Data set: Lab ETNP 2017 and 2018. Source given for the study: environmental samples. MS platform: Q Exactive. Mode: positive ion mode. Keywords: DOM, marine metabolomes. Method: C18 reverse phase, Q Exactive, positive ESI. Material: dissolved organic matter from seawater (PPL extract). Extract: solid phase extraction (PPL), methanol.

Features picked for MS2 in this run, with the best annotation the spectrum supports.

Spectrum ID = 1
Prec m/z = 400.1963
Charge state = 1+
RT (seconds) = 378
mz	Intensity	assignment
171.1165	173	C13H15+
173.0956	176	C12H13O+
199.1118	177	C14H15O+
217.1224	207	C14H17O2+
231.1373	218	C15H19O2+
241.1216	179	C16H17O2+
245.1171	266
259.1331	338	C16H19O3+
273.1125	212	C16H17O4+
277.1435	247	C16H21O4+
287.1282	415	C17H19O4+
291.1231	237	C16H19O5+
291.1591	217	C17H23O4+
294.1115	268
301.1438	252	C18H21O4+
305.1027	205	C16H17O6+
305.1388	526	C17H21O5+
315.1226	220	C18H19O5+
319.1541	529	C18H23O5+
323.1497	298	C17H23O6+
333.1337	390	C18H21O6+
337.1278	225	C17H21O7+
337.1649	452	C18H25O6+
347.1490	502	C19H23O6+
351.1445	425	C18H23O7+
359.1476	252
365.1597	1000	C19H25O7+
383.1723	501
//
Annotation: Likely formula C19H26O8 ([M+NH4]+, ion C19H30NO8+). Estimated probability 0.98.

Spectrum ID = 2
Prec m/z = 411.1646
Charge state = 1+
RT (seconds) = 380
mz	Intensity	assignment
157.1012	438	C12H13+
173.0958	434	C12H13O+
185.0963	424	C13H13O+
199.1114	446	C14H15O+
213.0915	444	C14H13O2+
217.1228	404	C14H17O2+
227.1073	437	C15H15O2+
231.1012	414	C14H15O3+
241.1230	451	C16H17O2+
245.1170	559	C15H17O3+
255.1029	491
255.1382	402	C17H19O2+
259.1324	421	C16H19O3+
269.1172	520	C17H17O3+
273.1122	673	C16H17O4+
287.1279	798	C17H19O4+
301.1070	409	C17H17O5+
301.1438	450	C18H21O4+
315.1224	651	C18H19O5+
315.1589	447	C19H23O4+
319.1507	415
333.1332	805	C18H21O6+
347.1491	495	C19H23O6+
351.1445	484	C18H23O7+
361.1259	498
375.1397	409
393.1486	526
411.1670	1000	C20H27O9+ precursor
//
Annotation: Likely formula C20H26O9 ([M+H]+, ion C20H27O9+). Estimated probability 0.93.

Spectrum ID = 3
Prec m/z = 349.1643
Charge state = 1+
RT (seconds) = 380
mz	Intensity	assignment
119.0854	186	C9H11+
157.1011	273	C12H13+
159.1163	202	C12H15+
171.1168	257	C13H15+
173.0962	201	C12H13O+
183.1166	241	C14H15+
185.1323	187	C14H17+
187.1116	230	C13H15O+
197.1321	289	C15H17+
201.0908	216	C13H13O2+
211.1117	260	C15H15O+
215.1070	230	C14H15O2+
225.1275	270	C16H17O+
229.1223	365	C15H17O2+
243.1021	220	C15H15O3+
243.1381	430	C16H19O2+
257.1173	208	C16H17O3+
257.1536	353	C17H21O2+
267.1382	231	C18H19O2+
271.1329	414	C17H19O3+
285.1483	558	C18H21O3+
289.1074	187	C16H17O5+
289.1436	293	C17H21O4+
303.1227	198	C17H19O5+
303.1592	514	C18H23O4+
313.1433	286	C19H21O4+
331.1541	672	C19H23O5+
349.1649	1000	C19H25O6+ precursor
//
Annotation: The ion is C19H25O6+. Estimated probability 1.00.

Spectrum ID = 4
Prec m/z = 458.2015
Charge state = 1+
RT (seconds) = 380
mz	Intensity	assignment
215.1070	374	C14H15O2+
231.1027	364
257.1177	494
271.0985	368
275.1283	383	C16H19O4+
285.1120	644
299.1279	531	C18H19O4+
303.1223	543
317.1386	835	C18H21O5+
321.1330	398	C17H21O6+
327.1226	499	C19H19O5+
331.1178	521	C18H19O6+
331.1541	380	C19H23O5+
345.1332	795	C19H21O6+
349.1275	522	C18H21O7+
349.1651	363	C19H25O6+
359.1489	446	C20H23O6+
363.1438	1000	C19H23O7+
373.1246	487
377.1596	714	C20H25O7+
381.1533	382	C19H25O8+
391.1368	881
395.1709	668	C20H27O8+
405.1492	607
409.1497	684	C20H25O9+
417.1496	581
423.1632	992
441.1760	387	C21H29O10+
//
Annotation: Likely formula C21H28O10 ([M+NH4]+, ion C21H32NO10+). Estimated probability 0.95.

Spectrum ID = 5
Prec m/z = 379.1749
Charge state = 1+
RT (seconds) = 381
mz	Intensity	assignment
157.1009	312	C12H13+
171.1166	360	C13H15+
187.1117	313	C13H15O+
199.1113	307	C14H15O+
213.1276	389	C15H17O+
215.1065	298	C14H15O2+
227.1072	392	C15H15O2+
227.1427	295	C16H19O+
241.1223	548	C16H17O2+
255.1380	486	C17H19O2+
259.1324	411	C16H19O3+
269.1528	388	C18H21O2+
273.1123	286	C16H17O4+
273.1485	423	C17H21O3+
283.1328	440	C18H19O3+
287.1281	365	C17H19O4+
287.1638	342	C18H23O3+
297.1485	387	C19H21O3+
301.1070	327	C17H17O5+
301.1436	682	C18H21O4+
315.1229	291	C18H19O5+
315.1590	798	C19H23O4+
319.1542	370	C18H23O5+
333.1695	531	C19H25O5+
343.1541	522	C20H23O5+
361.1263	309
361.1647	1000	C20H25O6+
379.1757	921	C20H27O7+ precursor
//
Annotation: The ion is C20H27O7+. Estimated probability 1.00.

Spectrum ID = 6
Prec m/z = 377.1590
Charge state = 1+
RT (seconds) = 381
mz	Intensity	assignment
157.1014	102	C12H13+
171.1167	148	C13H15+
173.0961	106	C12H13O+
183.1166	105	C14H15+
211.1119	127	C15H15O+
215.1066	119	C14H15O2+
225.1277	134	C16H17O+
229.1227	137	C15H17O2+
239.1074	133	C16H15O2+
239.1431	113	C17H19O+
243.1378	117	C16H19O2+
253.1225	172	C17H17O2+
257.1167	120	C16H17O3+
267.1379	143	C18H19O2+
271.1332	197	C17H19O3+
281.1170	114	C18H17O3+
285.1482	173	C18H21O3+
299.1281	210	C18H19O4+
299.1640	113	C19H23O3+
313.1436	230	C19H21O4+
313.1801	106
317.1391	165	C18H21O5+
331.1537	240	C19H23O5+
341.1375	140	C20H21O5+
345.1349	108
359.1490	267	C20H23O6+
359.1866	144
377.1588	1000	C20H25O7+ precursor
//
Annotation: The ion is C20H25O7+. Estimated probability 1.00.

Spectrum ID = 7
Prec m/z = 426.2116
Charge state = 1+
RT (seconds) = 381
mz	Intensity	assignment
227.1066	228	C15H15O2+
243.1380	224	C16H19O2+
257.1173	252
267.1378	239	C18H19O2+
271.1331	299
285.1123	290
285.1483	367	C18H21O3+
299.1281	231	C18H19O4+
299.1639	237	C19H23O3+
303.1591	232	C18H23O4+
313.1435	526	C19H21O4+
317.1384	275	C18H21O5+
327.1587	331	C20H23O4+
331.1171	401	C18H19O6+
331.1542	494	C19H23O5+
341.1379	279	C20H21O5+
345.1700	557	C20H25O5+
349.1279	234	C18H21O7+
359.1492	397	C20H23O6+
363.1428	375	C19H23O7+
363.1805	364	C20H27O6+
373.1641	539	C21H25O6+
377.1182	286
377.1646	308
391.1362	448
391.1756	1000	C21H27O7+
409.1464	345
409.1932	531
//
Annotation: Likely formula C21H28O8 ([M+NH4]+, ion C21H32NO8+). Estimated probability 0.95.

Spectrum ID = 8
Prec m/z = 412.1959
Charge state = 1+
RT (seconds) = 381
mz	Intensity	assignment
183.1171	138	C14H15+
227.1431	157	C16H19O+
229.1224	213	C15H17O2+
243.1019	138
243.1385	203	C16H19O2+
253.1229	170	C17H17O2+
257.1174	158
271.1332	346	C17H19O3+
275.1280	186	C16H19O4+
285.1121	148	C17H17O4+
285.1484	242	C18H21O3+
289.1438	271	C17H21O4+
299.1279	397	C18H19O4+
303.1229	174	C17H19O5+
303.1593	221	C18H23O4+
313.1437	176	C19H21O4+
317.1385	453	C18H21O5+
327.1226	181	C19H19O5+
331.1541	456	C19H23O5+
335.1491	263	C18H23O6+
345.1336	324	C19H21O6+
349.1649	433	C19H25O6+
359.1490	364	C20H23O6+
363.1443	370	C19H23O7+
371.1448	141
377.1591	1000	C20H25O7+
377.1976	144
395.1719	717
//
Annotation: Likely formula C20H26O8 ([M+NH4]+, ion C20H30NO8+). Estimated probability 0.96.

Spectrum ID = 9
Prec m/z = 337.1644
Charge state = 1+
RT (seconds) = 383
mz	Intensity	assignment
145.1011	321	C11H13+
157.1012	357	C12H13+
159.1165	381	C12H15+
161.0959	266	C11H13O+
171.1167	415	C13H15+
173.0961	306	C12H13O+
185.1325	347	C14H17+
187.1116	290	C13H15O+
189.0907	350	C12H13O2+
203.1063	319	C13H15O2+
213.1270	356	C15H17O+
217.0858	288	C13H13O3+
217.1217	396	C14H17O2+
231.1018	359	C14H15O3+
231.1378	471	C15H19O2+
245.1170	328	C15H17O3+
245.1536	425	C16H21O2+
255.1379	294	C17H19O2+
259.1329	541	C16H19O3+
273.1485	798	C17H21O3+
277.1069	264	C15H17O5+
277.1439	336	C16H21O4+
287.1279	275	C17H19O4+
291.1592	585	C17H23O4+
301.1438	506	C18H21O4+
319.1176	257
319.1542	1000	C18H23O5+
337.1647	863	C18H25O6+ precursor
//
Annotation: Likely formula C18H24O6 ([M+H]+, ion C18H25O6+). Estimated probability 0.94.

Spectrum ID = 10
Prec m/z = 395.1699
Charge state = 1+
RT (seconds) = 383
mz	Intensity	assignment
171.1168	291	C13H15+
199.1118	282	C14H15O+
201.0908	301	C13H13O2+
211.1119	326	C15H15O+
215.1070	401	C14H15O2+
225.1276	324	C16H17O+
229.1221	438	C15H17O2+
239.1068	291
243.1385	375	C16H19O2+
253.1227	315	C17H17O2+
257.1173	480	C16H17O3+
271.1331	610	C17H19O3+
275.1281	338	C16H19O4+
285.1483	327	C18H21O3+
289.1436	438	C17H21O4+
299.1281	620	C18H19O4+
303.1229	347	C17H19O5+
303.1592	312	C18H23O4+
313.1438	367	C19H21O4+
317.1384	688	C18H21O5+
331.1542	590	C19H23O5+
335.1500	282	C18H23O6+
345.1336	392	C19H21O6+
349.1643	435	C19H25O6+
359.1486	461	C20H23O6+
363.1451	321	C19H23O7+
377.1573	653
395.1701	1000	C20H27O8+ precursor
//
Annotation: Likely formula C20H26O8 ([M+H]+, ion C20H27O8+). Estimated probability 0.96.

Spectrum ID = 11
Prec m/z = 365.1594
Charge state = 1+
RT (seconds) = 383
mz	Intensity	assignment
157.1011	302	C12H13+
159.1169	277	C12H15+
171.1168	346	C13H15+
173.0960	260	C12H13O+
199.1118	396	C14H15O+
203.1063	324	C13H15O2+
213.1275	360	C15H17O+
217.1223	302	C14H17O2+
227.1065	331	C15H15O2+
231.1377	276	C15H19O2+
241.1224	480	C16H17O2+
245.1175	324	C15H17O3+
255.1377	252	C17H19O2+
259.1331	446	C16H19O3+
269.1176	240	C17H17O3+
273.1122	260	C16H17O4+
273.1484	380	C17H21O3+
287.1279	546	C17H19O4+
301.1435	523	C18H21O4+
301.1794	281
305.1387	398	C17H21O5+
319.1541	552	C18H23O5+
329.1382	352	C19H21O5+
329.1754	315
333.1339	264	C18H21O6+
347.1489	672	C19H23O6+
347.1860	377
365.1591	1000	C19H25O7+ precursor
//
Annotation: The ion is C19H25O7+. Estimated probability 1.00.

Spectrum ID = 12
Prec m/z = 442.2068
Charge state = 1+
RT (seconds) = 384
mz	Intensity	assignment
135.0803	330	C9H11O+
227.1066	264	C15H15O2+
241.1232	258	C16H17O2+
245.1166	298	C15H17O3+
259.1326	255	C16H19O3+
269.1171	310
273.1123	285
283.1329	290	C18H19O3+
287.1282	393
301.1070	274
301.1435	414	C18H21O4+
315.1226	359	C18H19O5+
315.1592	256	C19H23O4+
319.1540	304	C18H23O5+
329.1382	569	C19H21O5+
333.1335	307	C18H21O6+
343.1543	256	C20H23O5+
347.1490	598	C19H23O6+
357.1324	322	C20H21O6+
361.1647	478	C20H25O6+
365.1594	370	C19H25O7+
375.1438	533	C20H23O7+
379.1779	450
389.1575	544
393.1575	538
401.1599	297
407.1703	1000	C21H27O8+
425.1855	520
//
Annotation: Likely formula C21H28O9 ([M+NH4]+, ion C21H32NO9+). Estimated probability 0.94.

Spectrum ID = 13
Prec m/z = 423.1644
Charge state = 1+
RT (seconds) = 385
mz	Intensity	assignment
173.0958	142	C12H13O+
201.0906	131	C13H13O2+
211.1124	163	C15H15O+
215.1064	147	C14H15O2+
225.1275	151	C16H17O+
227.1075	133	C15H15O2+
239.1071	166	C16H15O2+
241.1227	157	C16H17O2+
253.1227	133	C17H17O2+
257.1176	164	C16H17O3+
271.1334	144	C17H19O3+
281.1173	141	C18H17O3+
285.1125	164	C17H17O4+
285.1487	136	C18H21O3+
299.1286	224	C18H19O4+
299.1646	160	C19H23O3+
313.1438	156	C19H21O4+
317.1384	157	C18H21O5+
327.1224	139	C19H19O5+
327.1597	194	C20H23O4+
341.1733	139
345.1336	212	C19H21O6+
345.1707	137	C20H25O5+
359.1881	152
391.1383	165	C20H23O8+
405.1540	213	C21H25O8+
405.2007	205
423.1637	1000	C21H27O9+ precursor
//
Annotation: Likely formula C21H26O9 ([M+H]+, ion C21H27O9+). Estimated probability 0.82.

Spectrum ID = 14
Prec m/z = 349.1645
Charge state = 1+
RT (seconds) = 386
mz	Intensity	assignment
145.1014	197	C11H13+
157.1012	268	C12H13+
159.1167	224	C12H15+
171.1167	323	C13H15+
173.0959	210	C12H13O+
183.1165	228	C14H15+
185.0959	198	C13H13O+
185.1325	207	C14H17+
187.1118	214	C13H15O+
197.1326	285	C15H17+
199.1114	214	C14H15O+
201.1272	242	C14H17O+
211.1119	229	C15H15O+
215.1072	251	C14H15O2+
215.1425	198	C15H19O+
225.1278	292	C16H17O+
229.1223	273	C15H17O2+
243.1381	516	C16H19O2+
253.1221	193	C17H17O2+
257.1171	226	C16H17O3+
257.1537	370	C17H21O2+
271.1331	354	C17H19O3+
285.1484	617	C18H21O3+
289.1439	311	C17H21O4+
303.1592	538	C18H23O4+
313.1433	383	C19H21O4+
331.1540	759	C19H23O5+
349.1647	1000	C19H25O6+ precursor
//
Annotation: The ion is C19H25O6+. Estimated probability 1.00.

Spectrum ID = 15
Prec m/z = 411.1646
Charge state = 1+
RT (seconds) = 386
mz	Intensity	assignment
173.0960	372	C12H13O+
187.1116	380	C13H15O+
199.1115	379	C14H15O+
203.1062	426	C13H15O2+
213.0915	397	C14H13O2+
227.1068	491	C15H15O2+
229.1219	413	C15H17O2+
231.1013	398	C14H15O3+
241.1223	428	C16H17O2+
245.1171	542	C15H17O3+
255.1006	350
259.1328	434	C16H19O3+
269.1176	349	C17H17O3+
273.1120	466	C16H17O4+
287.1283	591	C17H19O4+
297.1484	362	C19H21O3+
301.1068	356	C17H17O5+
301.1433	390	C18H21O4+
305.1385	377	C17H21O5+
315.1224	543	C18H19O5+
315.1590	458	C19H23O4+
319.1544	380	C18H23O5+
333.1334	599	C18H21O6+
361.1270	400	C19H21O7+
375.1391	385
379.1366	371
393.1508	456
411.1656	1000	C20H27O9+ precursor
//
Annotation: Likely formula C20H26O9 ([M+H]+, ion C20H27O9+). Estimated probability 0.93.

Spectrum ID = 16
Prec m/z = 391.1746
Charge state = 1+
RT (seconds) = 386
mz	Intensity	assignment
149.0233	1000	C8H5O3+
157.1012	69	C12H13+
167.0340	109	C8H7O4+
183.1169	69	C14H15+
199.1111	77	C14H15O+
211.1123	85	C15H15O+
215.1072	67	C14H15O2+
225.1271	88	C16H17O+
229.1224	70	C15H17O2+
239.1066	68	C16H15O2+
239.1436	72	C17H19O+
243.1386	79	C16H19O2+
253.1225	94	C17H17O2+
267.1380	123	C18H19O2+
271.1328	92	C17H19O3+
285.1131	81	C17H17O4+
285.1485	110	C18H21O3+
295.1331	87	C19H19O3+
299.1279	85	C18H19O4+
299.1644	83	C19H23O3+
313.1441	132	C19H21O4+
327.1589	140	C20H23O4+
331.1544	89	C19H23O5+
345.1702	108	C20H25O5+
355.1527	77	C21H23O5+
359.1501	76	C20H23O6+
373.1647	212	C21H25O6+
391.1754	514	C21H27O7+ precursor
//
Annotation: The ion is C21H27O7+. Estimated probability 1.00.

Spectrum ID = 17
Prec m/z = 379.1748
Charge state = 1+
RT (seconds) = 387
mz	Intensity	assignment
119.0855	229	C9H11+
157.1012	309	C12H13+
171.1170	279	C13H15+
173.0957	255	C12H13O+
183.1168	231	C14H15+
185.1323	241	C14H17+
199.1116	271	C14H15O+
213.1273	333	C15H17O+
227.1073	277	C15H15O2+
241.1225	355	C16H17O2+
245.1168	234	C15H17O3+
255.1380	368	C17H19O2+
269.1536	525	C18H21O2+
273.1487	384	C17H21O3+
283.1329	398	C18H19O3+
287.1280	302	C17H19O4+
287.1638	288	C18H23O3+
297.1484	374	C19H21O3+
301.1069	248	C17H17O5+
301.1434	598	C18H21O4+
315.1590	618	C19H23O4+
319.1545	259	C18H23O5+
329.1379	237	C19H21O5+
333.1697	425	C19H25O5+
343.1539	450	C20H23O5+
347.1488	235	C19H23O6+
361.1647	780	C20H25O6+
379.1751	1000	C20H27O7+ precursor
//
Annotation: The ion is C20H27O7+. Estimated probability 1.00.

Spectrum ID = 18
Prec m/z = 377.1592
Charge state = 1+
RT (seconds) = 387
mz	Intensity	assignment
157.1010	126	C12H13+
171.1165	116	C13H15+
173.0961	116	C12H13O+
183.1169	117	C14H15+
185.0960	109	C13H13O+
197.1329	113	C15H17+
211.1118	122	C15H15O+
215.1064	104	C14H15O2+
225.1273	133	C16H17O+
229.1222	128	C15H17O2+
243.1379	130	C16H19O2+
253.1226	168	C17H17O2+
257.1175	134	C16H17O3+
257.1530	112	C17H21O2+
267.1381	117	C18H19O2+
271.1331	191	C17H19O3+
281.1174	109	C18H17O3+
285.1484	191	C18H21O3+
299.1281	179	C18H19O4+
299.1643	105	C19H23O3+
313.1435	255	C19H21O4+
313.1800	117
317.1395	152	C18H21O5+
331.1541	379	C19H23O5+
345.1332	105	C19H21O6+
359.1487	320	C20H23O6+
359.1866	164
377.1584	1000	C20H25O7+ precursor
//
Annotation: The ion is C20H25O7+. Estimated probability 1.00.

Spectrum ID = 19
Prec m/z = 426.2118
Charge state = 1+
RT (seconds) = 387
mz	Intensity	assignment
229.1222	247	C15H17O2+
271.1328	307
285.1124	221
285.1487	328	C18H21O3+
299.1278	203	C18H19O4+
299.1641	208	C19H23O3+
303.1227	215
313.1435	420	C19H21O4+
317.1384	268	C18H21O5+
317.1746	232	C19H25O4+
327.1593	289	C20H23O4+
331.1171	253	C18H19O6+
331.1542	419	C19H23O5+
345.1323	228	C19H21O6+
345.1699	498	C20H25O5+
349.1299	255
349.1621	261
355.1523	195
359.1496	332	C20H23O6+
363.1428	294	C19H23O7+
363.1806	372	C20H27O6+
373.1644	490	C21H25O6+
377.1194	228
377.1623	348
391.1362	379
391.1754	1000	C21H27O7+
409.1463	316
409.1938	507
//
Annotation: Likely formula C21H28O8 ([M+NH4]+, ion C21H32NO8+). Estimated probability 0.97.

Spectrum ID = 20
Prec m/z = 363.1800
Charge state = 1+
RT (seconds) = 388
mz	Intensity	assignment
171.1169	382	C13H15+
173.0961	322	C12H13O+
197.1321	304	C15H17+
199.1115	299	C14H15O+
211.1120	380	C15H15O+
215.1062	384	C14H15O2+
225.1277	301	C16H17O+
229.1227	369	C15H17O2+
239.1432	340	C17H19O+
243.1382	382	C16H19O2+
257.1172	473	C16H17O3+
257.1533	431	C17H21O2+
267.1373	317	C18H19O2+
271.1331	363	C17H19O3+
271.1679	320
285.1128	373	C17H17O4+
285.1485	522	C18H21O3+
299.1280	362	C18H19O4+
299.1646	601	C19H23O3+
303.1229	330	C17H19O5+
303.1589	381	C18H23O4+
317.1383	449	C18H21O5+
317.1748	549	C19H25O4+
327.1595	402	C20H23O4+
331.1193	281
345.1322	475
345.1702	905	C20H25O5+
363.1812	1000	C20H27O6+ precursor
//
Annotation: The ion is C20H27O6+. Estimated probability 1.00.

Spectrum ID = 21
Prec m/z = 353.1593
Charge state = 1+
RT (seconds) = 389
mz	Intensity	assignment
145.1011	305	C11H13+
157.1013	281	C12H13+
159.1166	399	C12H15+
161.0960	314	C11H13O+
171.1167	295	C13H15+
173.0961	324	C12H13O+
175.1118	276	C12H15O+
187.1115	422	C13H15O+
191.1067	282	C12H15O2+
201.1276	357	C14H17O+
215.1068	482	C14H15O2+
229.1225	568	C15H17O2+
233.1168	425	C14H17O3+
243.1382	352	C16H19O2+
247.1327	489	C15H19O3+
257.1172	416	C16H17O3+
261.1119	323	C15H17O4+
261.1482	332	C16H21O3+
271.1331	282	C17H19O3+
275.1277	710	C16H19O4+
289.1435	637	C17H21O4+
293.1383	415	C16H21O5+
303.1229	319	C17H19O5+
307.1541	439	C17H23O5+
317.1381	406	C18H21O5+
317.1749	288
335.1490	662	C18H23O6+
353.1584	1000	C18H25O7+ precursor
//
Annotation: Likely formula C18H24O7 ([M+H]+, ion C18H25O7+). Estimated probability 0.94.

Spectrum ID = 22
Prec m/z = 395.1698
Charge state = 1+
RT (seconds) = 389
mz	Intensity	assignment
171.1166	246	C13H15+
173.0959	302	C12H13O+
187.1114	292	C13H15O+
201.0907	268	C13H13O2+
211.1118	300	C15H15O+
215.1063	326	C14H15O2+
225.1275	265	C16H17O+
229.1221	425	C15H17O2+
243.1383	340	C16H19O2+
253.1225	251	C17H17O2+
257.1172	355	C16H17O3+
257.1540	259	C17H21O2+
271.1331	600	C17H19O3+
275.1281	289	C16H19O4+
285.1121	263	C17H17O4+
285.1483	304	C18H21O3+
289.1437	328	C17H21O4+
299.1277	479	C18H19O4+
303.1228	299	C17H19O5+
317.1386	590	C18H21O5+
331.1539	573	C19H23O5+
335.1490	274	C18H23O6+
345.1332	361	C19H21O6+
349.1650	279	C19H25O6+
359.1488	439	C20H23O6+
363.1426	298	C19H23O7+
377.1577	500
395.1690	1000	C20H27O8+ precursor
//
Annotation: The ion is C20H27O8+. Estimated probability 1.00.
